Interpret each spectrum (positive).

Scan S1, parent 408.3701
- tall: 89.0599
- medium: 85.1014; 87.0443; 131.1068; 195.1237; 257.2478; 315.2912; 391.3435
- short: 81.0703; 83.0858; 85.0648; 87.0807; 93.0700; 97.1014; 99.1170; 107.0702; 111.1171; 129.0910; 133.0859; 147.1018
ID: Ion C22H50NO5+, likely [M+NH4]+ of C22H46O5; structure open. Confidence 0.99. RT = 436 s.
Assigned peaks: 391.3435: C22H47O5+ (NH3 lost); 315.2912: C19H39O3+ (C3H11NO2 lost); 195.1237: C8H19O5+; 131.1068: C7H15O2+; 97.1014: C7H13+; 87.0443: C4H7O2+; 85.1014: C6H13+
Candidates for C22H46O5 [M+NH4]+, with the chance of each: CCCCCCCCCCCCOCCOCCOCC(C)OCC(C)O (in silico), p=0.05; 2-[2-[2-(2-tetradecoxyethoxy)ethoxy]ethoxy]ethanol, CCCCCCCCCCCCCCOCCOCCOCCOCCO, p=0.05; none of these, p=0.90

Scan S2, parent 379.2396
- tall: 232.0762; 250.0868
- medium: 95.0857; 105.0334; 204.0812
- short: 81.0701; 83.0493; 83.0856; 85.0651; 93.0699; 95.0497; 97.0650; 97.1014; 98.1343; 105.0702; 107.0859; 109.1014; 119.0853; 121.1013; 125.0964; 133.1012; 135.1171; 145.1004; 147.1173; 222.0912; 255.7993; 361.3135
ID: Formula C24H27NO2, ion [M+NH4]+. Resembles Octocrylene (CCCCC(CC)COC(=O)C(C#N)=C(c1ccccc1)c1ccccc1) but not peak for peak; possibly an isomer. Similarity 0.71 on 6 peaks. RT = 437 s.
Assigned peaks: 250.0868: C16H12NO2+; 222.0912: C15H12NO+; 204.0812: C15H10N+; 105.0334: C7H5O+; 95.0497: C6H7O+

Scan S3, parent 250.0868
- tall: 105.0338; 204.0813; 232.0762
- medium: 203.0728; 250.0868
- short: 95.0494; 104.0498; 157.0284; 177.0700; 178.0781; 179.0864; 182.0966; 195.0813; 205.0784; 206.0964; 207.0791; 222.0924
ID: Ion formula C16H12NO2+; adduct and structure open. Confidence 1.00. RT = 438 s.
Assigned peaks: 250.0868: precursor; 232.0762: C16H10NO+ (H2O lost); 222.0924: C15H12NO+ (CO lost); 204.0813: C15H10N+ (CH2O2 lost); 177.0700: C14H9+ (C2H3NO2 lost); 105.0338: C7H5O+

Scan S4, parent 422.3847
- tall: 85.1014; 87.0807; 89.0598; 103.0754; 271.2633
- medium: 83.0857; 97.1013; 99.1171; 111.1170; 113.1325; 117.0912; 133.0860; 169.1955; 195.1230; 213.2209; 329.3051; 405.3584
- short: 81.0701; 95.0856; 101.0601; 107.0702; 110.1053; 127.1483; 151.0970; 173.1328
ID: Ion C23H52NO5+, likely [M+NH4]+ of C23H48O5; structure open. Likely class: Organooxygen compounds. Confidence 0.95. RT = 456 s.
Assigned peaks: 405.3584: C23H49O5+ (NH3 lost); 329.3051: C20H41O3+ (C3H11NO2 lost); 213.2209: C14H29O+; 195.1230: C8H19O5+; 169.1955: C12H25+; 151.0970: C6H15O4+; 127.1483: C9H19+; 117.0912: C6H13O2+; 113.1325: C8H17+; 111.1170: C8H15+; 107.0702: C4H11O3+; 103.0754: C5H11O2+; 99.1171: C7H15+; 97.1013: C7H13+; 95.0856: C7H11+; 87.0807: C5H11O+; 85.1014: C6H13+; 83.0857: C6H11+; 81.0701: C6H9+
Candidates for C23H48O5 [M+NH4]+, with the chance of each: CCCCCCCCCCCCOCCOCC(C)OCC(C)OCC(C)O (in silico), p=0.17; none of these, p=0.83

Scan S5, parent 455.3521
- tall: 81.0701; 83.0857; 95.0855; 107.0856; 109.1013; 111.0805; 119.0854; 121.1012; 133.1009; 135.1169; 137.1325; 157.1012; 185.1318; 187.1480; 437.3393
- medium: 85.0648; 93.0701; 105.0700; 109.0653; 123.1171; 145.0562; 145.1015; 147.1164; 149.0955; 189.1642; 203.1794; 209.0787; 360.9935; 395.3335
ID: Ion C30H47O3+, likely [M+H]+ of C30H46O3; structure open. Confidence 0.84. RT = 474 s.
Assigned peaks: 203.1794: C15H23+; 189.1642: C14H21+; 187.1480: C14H19+; 185.1318: C14H17+; 157.1012: C12H13+; 149.0955: C10H13O+; 147.1164: C11H15+; 145.1015: C11H13+; 137.1325: C10H17+; 135.1169: C10H15+; 133.1009: C10H13+; 123.1171: C9H15+; 119.0854: C9H11+; 111.0805: C7H11O+; 109.1013: C8H13+; 109.0653: C7H9O+; 107.0856: C8H11+; 105.0700: C8H9+; 95.0855: C7H11+; 93.0701: C7H9+; 85.0648: C5H9O+; 83.0857: C6H11+; 81.0701: C6H9+

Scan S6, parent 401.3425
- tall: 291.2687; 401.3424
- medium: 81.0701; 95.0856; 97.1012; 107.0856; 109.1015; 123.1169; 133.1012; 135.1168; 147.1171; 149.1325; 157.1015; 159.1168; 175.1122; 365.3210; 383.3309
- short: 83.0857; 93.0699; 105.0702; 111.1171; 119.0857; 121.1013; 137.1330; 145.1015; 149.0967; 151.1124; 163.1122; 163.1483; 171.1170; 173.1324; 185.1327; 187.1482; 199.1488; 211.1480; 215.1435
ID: Ion C27H45O2+, likely [M+H]+ of C27H44O2; structure open. Likely class: Steroids and steroid derivatives. Confidence 0.90. RT = 485 s.
Assigned peaks: 401.3424: precursor; 383.3309: C27H43O+ (H2O lost); 365.3210: C27H41+ (2 H2O lost); 291.2687: C20H35O+; 215.1435: C15H19O+; 211.1480: C16H19+; 199.1488: C15H19+; 187.1482: C14H19+; 185.1327: C14H17+; 175.1122: C12H15O+; 173.1324: C13H17+; 171.1170: C13H15+; 163.1483: C12H19+; 163.1122: C11H15O+; 159.1168: C12H15+; 157.1015: C12H13+; 151.1124: C10H15O+; 149.1325: C11H17+; 149.0967: C10H13O+; 147.1171: C11H15+; 145.1015: C11H13+; 137.1330: C10H17+; 135.1168: C10H15+; 133.1012: C10H13+; 123.1169: C9H15+; 119.0857: C9H11+; 111.1171: C8H15+; 109.1015: C8H13+; 107.0856: C8H11+; 105.0702: C8H9+; 97.1012: C7H13+; 95.0856: C7H11+; 93.0699: C7H9+; 83.0857: C6H11+; 81.0701: C6H9+
Candidates for C27H44O2 [M+H]+, with the chance of each: 7-Oxocholesterol, CC(C)CCCC(C)C1CCC2C3C(=O)C=C4CC(O)CCC4(C)C3CCC12C, p=0.37; CC(C)CCCC(C)C1CCC2C3C(=O)C=C4CCCC(O)C4(C)C3CCC12C, p=0.04; alfacalcidol, C=C1C(=CC=C2CCCC3(C)C2CCC3C(C)CCCC(C)C)CC(O)CC1O, p=0.04; CC(C)CCCC(C)C1CCC2C3C(C=O)=C4CC(O)CCC4(C)C3CCC12C, p=0.03; none of these, p=0.52

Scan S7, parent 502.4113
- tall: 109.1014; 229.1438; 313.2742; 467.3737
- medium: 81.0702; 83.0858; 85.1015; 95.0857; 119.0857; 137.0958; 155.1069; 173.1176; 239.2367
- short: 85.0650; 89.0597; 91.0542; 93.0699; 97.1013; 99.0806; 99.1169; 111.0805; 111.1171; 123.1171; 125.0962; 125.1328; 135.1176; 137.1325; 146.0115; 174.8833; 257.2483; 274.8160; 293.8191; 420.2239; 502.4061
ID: Ion formula C28H56NO6+; adduct and structure open. Confidence 1.00. RT = 490 s.
Assigned peaks: 502.4061: precursor; 467.3737: C28H51O5+ (H2O + NH3 lost); 313.2742: C19H37O3+; 239.2367: C16H31O+; 229.1438: C12H21O4+; 173.1176: C9H17O3+; 155.1069: C9H15O2+; 137.0958: C9H13O+; 123.1171: C9H15+; 119.0857: C9H11+; 111.0805: C7H11O+; 109.1014: C8H13+; 97.1013: C7H13+; 95.0857: C7H11+; 91.0542: C7H7+; 85.1015: C6H13+; 83.0858: C6H11+; 81.0702: C6H9+

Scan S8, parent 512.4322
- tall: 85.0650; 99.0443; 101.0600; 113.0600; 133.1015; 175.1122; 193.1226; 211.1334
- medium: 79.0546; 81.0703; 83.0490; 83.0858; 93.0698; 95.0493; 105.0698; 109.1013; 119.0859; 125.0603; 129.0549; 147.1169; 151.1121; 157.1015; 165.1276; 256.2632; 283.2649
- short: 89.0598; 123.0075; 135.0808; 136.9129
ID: Tentative composition C30H58NO5+. Confidence 0.78. RT = 517 s.
Assigned peaks: 256.2632: C16H34NO+; 211.1334: C12H19O3+; 193.1226: C12H17O2+; 175.1122: C12H15O+; 165.1276: C11H17O+; 157.1015: C12H13+; 151.1121: C10H15O+; 147.1169: C11H15+; 133.1015: C10H13+; 129.0549: C6H9O3+; 125.0603: C7H9O2+; 119.0859: C9H11+; 113.0600: C6H9O2+; 109.1013: C8H13+; 105.0698: C8H9+; 101.0600: C5H9O2+; 99.0443: C5H7O2+; 95.0493: C6H7O+; 93.0698: C7H9+; 85.0650: C5H9O+; 83.0858: C6H11+; 83.0490: C5H7O+; 81.0703: C6H9+; 79.0546: C6H7+

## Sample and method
Study organism: Homo sapiens
Instrument: Q Exactive
Run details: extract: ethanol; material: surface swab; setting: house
Data set: Homechem LCMS data
Keywords: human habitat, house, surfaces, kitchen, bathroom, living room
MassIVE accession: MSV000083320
